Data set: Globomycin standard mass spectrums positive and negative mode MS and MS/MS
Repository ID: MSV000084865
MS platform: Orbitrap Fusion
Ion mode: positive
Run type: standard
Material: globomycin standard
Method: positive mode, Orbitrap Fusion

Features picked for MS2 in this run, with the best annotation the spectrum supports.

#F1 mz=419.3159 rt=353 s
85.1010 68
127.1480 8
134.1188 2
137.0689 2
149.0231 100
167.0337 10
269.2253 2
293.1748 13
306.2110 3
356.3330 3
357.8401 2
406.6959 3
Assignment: Composition C26H43O4+; not identified further. Likely class: Benzene and substituted derivatives. (p = 1.00).
Peak formulas, by exact mass: 293.1748 C17H25O4+; 167.0337 C8H7O4+; 149.0231 C8H5O3+; 127.1480 C9H19+; 85.1010 C6H13+

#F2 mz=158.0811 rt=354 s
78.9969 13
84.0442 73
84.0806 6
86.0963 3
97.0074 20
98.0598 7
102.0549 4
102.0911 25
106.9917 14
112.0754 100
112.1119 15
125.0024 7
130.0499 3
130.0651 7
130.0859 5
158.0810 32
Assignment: Composition C7H12NO3+; not identified further. Likely class: Carboxylic acids and derivatives. (p = 1.00).
Peak formulas, by exact mass: 158.0810 C7H12NO3+ (precursor); 130.0859 C6H12NO2+; 112.0754 C6H10NO+; 102.0911 C5H12NO+; 98.0598 C5H8NO+; 84.0806 C5H10N+; 84.0442 C4H6NO+
Chance of each structure: 2-(ethylamino)pentanedioic acid, CCNC(CCC(=O)O)C(=O)O as [M+H-H2O]+, p=0.10; 1-ethyl-5-oxopyrrolidine-2-carboxylic acid, CCN1C(=O)CCC1C(=O)O as [M+H]+, p=0.06; something else, p=0.84

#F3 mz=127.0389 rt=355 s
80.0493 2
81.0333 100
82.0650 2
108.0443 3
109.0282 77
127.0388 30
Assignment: Composition C6H7O3+; not identified further. Likely class: Phenols. (p = 1.00).
Peak formulas, by exact mass: 127.0388 C6H7O3+ (precursor); 109.0282 C6H5O2+; 81.0333 C5H5O+

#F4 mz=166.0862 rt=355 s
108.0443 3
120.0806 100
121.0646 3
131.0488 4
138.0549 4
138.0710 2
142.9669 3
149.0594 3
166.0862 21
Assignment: C9H11NO2, seen as [M+H]+; assigned to Phenylalanine, NC(Cc1ccccc1)C(=O)O. Likely class: Carboxylic acids and derivatives. (p = 0.92).
Peak formulas, by exact mass: 166.0862 C9H12NO2+ (precursor); 138.0549 C7H8NO2+; 120.0806 C8H10N+ phenylalanine immonium
Chance of each structure for C9H11NO2 [M+H]+: Phenylalanine, NC(Cc1ccccc1)C(=O)O, p=0.92; something else, p=0.08

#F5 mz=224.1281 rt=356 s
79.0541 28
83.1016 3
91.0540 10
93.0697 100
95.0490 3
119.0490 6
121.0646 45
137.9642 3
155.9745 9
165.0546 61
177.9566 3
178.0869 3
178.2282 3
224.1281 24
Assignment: Composition C12H18NO3+; not identified further. (p = 1.00).
Peak formulas, by exact mass: 224.1281 C12H18NO3+ (precursor); 165.0546 C9H9O3+; 121.0646 C8H9O+; 119.0490 C8H7O+; 93.0697 C7H9+; 91.0540 C7H7+; 79.0541 C6H7+
Chance of each structure for C12H18NO3 [M]+: tyrosine betaine, C[N+](C)(C)C(Cc1ccc(O)cc1)C(=O)O, p=0.10; C[N+](C)(C)CC(OC(=O)O)c1ccccc1 (in silico), p=0.05; something else, p=0.85

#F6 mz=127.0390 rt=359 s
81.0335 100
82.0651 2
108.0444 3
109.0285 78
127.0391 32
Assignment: Composition C6H7O3+; not identified further. Likely class: Phenols. (p = 1.00).
Peak formulas, by exact mass: 127.0391 C6H7O3+ (precursor); 109.0285 C6H5O2+; 81.0335 C5H5O+

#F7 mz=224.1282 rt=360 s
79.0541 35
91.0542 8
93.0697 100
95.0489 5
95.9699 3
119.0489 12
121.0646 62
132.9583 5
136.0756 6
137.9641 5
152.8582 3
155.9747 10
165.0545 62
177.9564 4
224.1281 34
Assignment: Composition C12H18NO3+; not identified further. (p = 1.00).
Peak formulas, by exact mass: 224.1281 C12H18NO3+ (precursor); 165.0545 C9H9O3+; 136.0756 C8H10NO+; 121.0646 C8H9O+; 119.0489 C8H7O+; 95.0489 C6H7O+; 93.0697 C7H9+; 91.0542 C7H7+; 79.0541 C6H7+
Chance of each structure for C12H18NO3 [M]+: tyrosine betaine, C[N+](C)(C)C(Cc1ccc(O)cc1)C(=O)O, p=0.10; C[N+](C)(C)CC(OC(=O)O)c1ccccc1 (in silico), p=0.05; something else, p=0.85

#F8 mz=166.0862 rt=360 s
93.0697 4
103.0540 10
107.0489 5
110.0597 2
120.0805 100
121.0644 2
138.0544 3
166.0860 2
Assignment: Phenylalanine, C9H11NO2, [M+H]+, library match (level 2). SMILES c1cccc(CC(N)C(=O)O)c1. Class: Organic acids and derivatives / Carboxylic acids and derivatives.
Peak formulas, by exact mass: 166.0860 C9H12NO2+ (precursor); 120.0805 C8H10N+; 107.0489 C7H7O+; 103.0540 C8H7+; 93.0697 C7H9+

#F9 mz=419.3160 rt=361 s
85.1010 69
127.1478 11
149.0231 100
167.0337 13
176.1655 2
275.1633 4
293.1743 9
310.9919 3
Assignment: Composition C26H43O4+; not identified further. Likely class: Benzene and substituted derivatives. (p = 0.99).
Peak formulas, by exact mass: 293.1743 C17H25O4+; 167.0337 C8H7O4+; 149.0231 C8H5O3+; 127.1478 C9H19+; 85.1010 C6H13+

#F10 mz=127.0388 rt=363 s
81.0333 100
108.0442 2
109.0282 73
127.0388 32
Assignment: Composition C6H7O3+; not identified further. (p = 1.00).
Peak formulas, by exact mass: 127.0388 C6H7O3+ (precursor); 109.0282 C6H5O2+; 81.0333 C5H5O+

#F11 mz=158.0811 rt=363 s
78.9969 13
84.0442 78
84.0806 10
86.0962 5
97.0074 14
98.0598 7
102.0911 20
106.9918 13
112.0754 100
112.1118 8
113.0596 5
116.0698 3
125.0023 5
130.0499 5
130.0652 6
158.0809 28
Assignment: Composition C7H12NO3+; not identified further. Likely class: Carboxylic acids and derivatives. (p = 1.00).
Peak formulas, by exact mass: 158.0809 C7H12NO3+ (precursor); 130.0499 C5H8NO3+; 113.0596 C6H9O2+; 112.0754 C6H10NO+; 102.0911 C5H12NO+; 98.0598 C5H8NO+; 86.0962 C5H12N+; 84.0806 C5H10N+; 84.0442 C4H6NO+
Chance of each structure: 2-(ethylamino)pentanedioic acid, CCNC(CCC(=O)O)C(=O)O as [M+H-H2O]+, p=0.10; 1-ethyl-5-oxopyrrolidine-2-carboxylic acid, CCN1C(=O)CCC1C(=O)O as [M+H]+, p=0.06; something else, p=0.84

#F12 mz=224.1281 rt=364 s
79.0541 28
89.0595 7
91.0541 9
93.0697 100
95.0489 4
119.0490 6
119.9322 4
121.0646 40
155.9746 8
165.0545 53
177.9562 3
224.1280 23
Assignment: Composition C12H18NO3+; not identified further. (p = 1.00).
Peak formulas, by exact mass: 224.1280 C12H18NO3+ (precursor); 165.0545 C9H9O3+; 121.0646 C8H9O+; 119.0490 C8H7O+; 93.0697 C7H9+; 91.0541 C7H7+; 79.0541 C6H7+
Chance of each structure for C12H18NO3 [M]+: tyrosine betaine, C[N+](C)(C)C(Cc1ccc(O)cc1)C(=O)O, p=0.10; C[N+](C)(C)CC(OC(=O)O)c1ccccc1 (in silico), p=0.05; something else, p=0.85

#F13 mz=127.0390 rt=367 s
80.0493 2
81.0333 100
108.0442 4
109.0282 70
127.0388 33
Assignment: Composition C6H7O3+; not identified further. Likely class: Phenols. (p = 1.00).
Peak formulas, by exact mass: 127.0388 C6H7O3+ (precursor); 109.0282 C6H5O2+; 81.0333 C5H5O+

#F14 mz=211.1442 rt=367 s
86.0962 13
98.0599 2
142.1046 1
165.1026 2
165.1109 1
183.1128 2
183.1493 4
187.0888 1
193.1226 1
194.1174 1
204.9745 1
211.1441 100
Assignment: Composition C11H19N2O2+; not identified further. (p = 0.99).
Peak formulas, by exact mass: 211.1441 C11H19N2O2+ (precursor); 194.1174 C11H16NO2+; 183.1493 C10H19N2O+; 183.1128 C9H15N2O2+; 165.1026 C9H13N2O+; 98.0599 C5H8NO+; 86.0962 C5H12N+
Chance of each structure for C11H18N2O2 [M+H]+: Cyclo(proline-leucine), CC(C)CC1NC(=O)C2CCCN2C1=O, p=0.12; CCCCC1NC(=O)C2CCCN2C1=O, p=0.06; something else, p=0.82

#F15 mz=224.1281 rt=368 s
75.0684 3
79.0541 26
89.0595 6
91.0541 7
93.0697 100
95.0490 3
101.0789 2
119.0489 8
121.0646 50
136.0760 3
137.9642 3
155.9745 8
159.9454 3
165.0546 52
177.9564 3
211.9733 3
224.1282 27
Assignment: Composition C12H18NO3+; not identified further. (p = 1.00).
Peak formulas, by exact mass: 224.1282 C12H18NO3+ (precursor); 165.0546 C9H9O3+; 121.0646 C8H9O+; 119.0489 C8H7O+; 93.0697 C7H9+; 91.0541 C7H7+; 79.0541 C6H7+
Chance of each structure for C12H18NO3 [M]+: tyrosine betaine, C[N+](C)(C)C(Cc1ccc(O)cc1)C(=O)O, p=0.10; C[N+](C)(C)CC(OC(=O)O)c1ccccc1 (in silico), p=0.05; something else, p=0.85

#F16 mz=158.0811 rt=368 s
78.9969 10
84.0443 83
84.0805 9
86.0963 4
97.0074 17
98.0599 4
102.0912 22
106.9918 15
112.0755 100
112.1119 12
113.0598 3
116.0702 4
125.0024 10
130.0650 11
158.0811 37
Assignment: Composition C7H12NO3+; not identified further. Likely class: Carboxylic acids and derivatives. (p = 1.00).
Peak formulas, by exact mass: 158.0811 C7H12NO3+ (precursor); 116.0702 C5H10NO2+; 112.0755 C6H10NO+; 102.0912 C5H12NO+; 86.0963 C5H12N+; 84.0805 C5H10N+; 84.0443 C4H6NO+
Chance of each structure: 2-(ethylamino)pentanedioic acid, CCNC(CCC(=O)O)C(=O)O as [M+H-H2O]+, p=0.10; 1-ethyl-5-oxopyrrolidine-2-carboxylic acid, CCN1C(=O)CCC1C(=O)O as [M+H]+, p=0.06; something else, p=0.84

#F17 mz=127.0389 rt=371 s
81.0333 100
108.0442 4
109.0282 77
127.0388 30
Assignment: Composition C6H7O3+; not identified further. Likely class: Phenols. (p = 1.00).
Peak formulas, by exact mass: 127.0388 C6H7O3+ (precursor); 109.0282 C6H5O2+; 81.0333 C5H5O+

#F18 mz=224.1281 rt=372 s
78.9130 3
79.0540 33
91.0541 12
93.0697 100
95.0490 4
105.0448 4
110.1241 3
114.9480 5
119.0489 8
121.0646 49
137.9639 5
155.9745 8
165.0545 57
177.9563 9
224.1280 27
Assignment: Composition C12H18NO3+; not identified further. (p = 1.00).
Peak formulas, by exact mass: 224.1280 C12H18NO3+ (precursor); 165.0545 C9H9O3+; 121.0646 C8H9O+; 119.0489 C8H7O+; 93.0697 C7H9+; 91.0541 C7H7+; 79.0540 C6H7+
Chance of each structure for C12H18NO3 [M]+: tyrosine betaine, C[N+](C)(C)C(Cc1ccc(O)cc1)C(=O)O, p=0.10; C[N+](C)(C)CC(OC(=O)O)c1ccccc1 (in silico), p=0.05; something else, p=0.85

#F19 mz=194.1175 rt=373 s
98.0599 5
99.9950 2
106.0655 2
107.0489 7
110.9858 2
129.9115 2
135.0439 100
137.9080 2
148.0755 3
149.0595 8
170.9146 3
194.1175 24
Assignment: Composition C11H16NO2+; not identified further. (p = 0.99).
Peak formulas, by exact mass: 194.1175 C11H16NO2+ (precursor); 149.0595 C9H9O2+; 135.0439 C8H7O2+; 107.0489 C7H7O+; 98.0599 C5H8NO+

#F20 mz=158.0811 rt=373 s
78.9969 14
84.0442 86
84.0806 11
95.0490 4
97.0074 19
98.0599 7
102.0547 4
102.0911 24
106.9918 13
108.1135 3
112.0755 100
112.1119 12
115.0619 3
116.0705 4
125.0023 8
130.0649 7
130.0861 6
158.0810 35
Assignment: Composition C7H12NO3+; not identified further. Likely class: Carboxylic acids and derivatives. (p = 1.00).
Peak formulas, by exact mass: 158.0810 C7H12NO3+ (precursor); 130.0861 C6H12NO2+; 112.0755 C6H10NO+; 102.0911 C5H12NO+; 98.0599 C5H8NO+; 84.0806 C5H10N+; 84.0442 C4H6NO+
Chance of each structure: 2-(ethylamino)pentanedioic acid, CCNC(CCC(=O)O)C(=O)O as [M+H-H2O]+, p=0.10; 1-ethyl-5-oxopyrrolidine-2-carboxylic acid, CCN1C(=O)CCC1C(=O)O as [M+H]+, p=0.06; something else, p=0.84

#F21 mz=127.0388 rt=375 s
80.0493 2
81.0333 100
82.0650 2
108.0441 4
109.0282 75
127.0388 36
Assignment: Composition C6H7O3+; not identified further. (p = 1.00).
Peak formulas, by exact mass: 127.0388 C6H7O3+ (precursor); 109.0282 C6H5O2+; 81.0333 C5H5O+

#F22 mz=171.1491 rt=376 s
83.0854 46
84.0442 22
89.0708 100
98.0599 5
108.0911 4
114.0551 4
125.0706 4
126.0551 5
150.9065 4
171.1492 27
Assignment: Ion C9H19N2O+, likely [M+H]+ of C9H18N2O; structure open. (p = 0.95).
Peak formulas, by exact mass: 171.1492 C9H19N2O+ (precursor); 98.0599 C5H8NO+; 89.0708 C3H9N2O+; 84.0442 C4H6NO+; 83.0854 C6H11+

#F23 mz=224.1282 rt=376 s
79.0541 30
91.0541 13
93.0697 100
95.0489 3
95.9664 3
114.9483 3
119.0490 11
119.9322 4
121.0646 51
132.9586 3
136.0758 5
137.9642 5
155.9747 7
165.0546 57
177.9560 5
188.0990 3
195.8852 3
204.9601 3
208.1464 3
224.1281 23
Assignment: Composition C12H18NO3+; not identified further. (p = 1.00).
Peak formulas, by exact mass: 224.1281 C12H18NO3+ (precursor); 165.0546 C9H9O3+; 136.0758 C8H10NO+; 121.0646 C8H9O+; 119.0490 C8H7O+; 93.0697 C7H9+; 91.0541 C7H7+; 79.0541 C6H7+
Chance of each structure for C12H18NO3 [M]+: tyrosine betaine, C[N+](C)(C)C(Cc1ccc(O)cc1)C(=O)O, p=0.10; C[N+](C)(C)CC(OC(=O)O)c1ccccc1 (in silico), p=0.05; something else, p=0.85

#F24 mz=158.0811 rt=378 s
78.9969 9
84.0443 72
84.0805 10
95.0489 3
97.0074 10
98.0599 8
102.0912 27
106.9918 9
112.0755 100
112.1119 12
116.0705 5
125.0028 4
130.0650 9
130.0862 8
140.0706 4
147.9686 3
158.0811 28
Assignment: Composition C7H12NO3+; not identified further. Likely class: Carboxylic acids and derivatives. (p = 1.00).
Peak formulas, by exact mass: 158.0811 C7H12NO3+ (precursor); 140.0706 C7H10NO2+; 130.0862 C6H12NO2+; 116.0705 C5H10NO2+; 112.0755 C6H10NO+; 102.0912 C5H12NO+; 98.0599 C5H8NO+; 84.0805 C5H10N+; 84.0443 C4H6NO+
Chance of each structure: 2-(ethylamino)pentanedioic acid, CCNC(CCC(=O)O)C(=O)O as [M+H-H2O]+, p=0.10; 1-ethyl-5-oxopyrrolidine-2-carboxylic acid, CCN1C(=O)CCC1C(=O)O as [M+H]+, p=0.06; something else, p=0.84

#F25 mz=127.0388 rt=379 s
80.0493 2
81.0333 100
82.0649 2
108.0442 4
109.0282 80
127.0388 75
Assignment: Composition C6H7O3+; not identified further. Likely class: Phenols. (p = 1.00).
Peak formulas, by exact mass: 127.0388 C6H7O3+ (precursor); 109.0282 C6H5O2+; 81.0333 C5H5O+
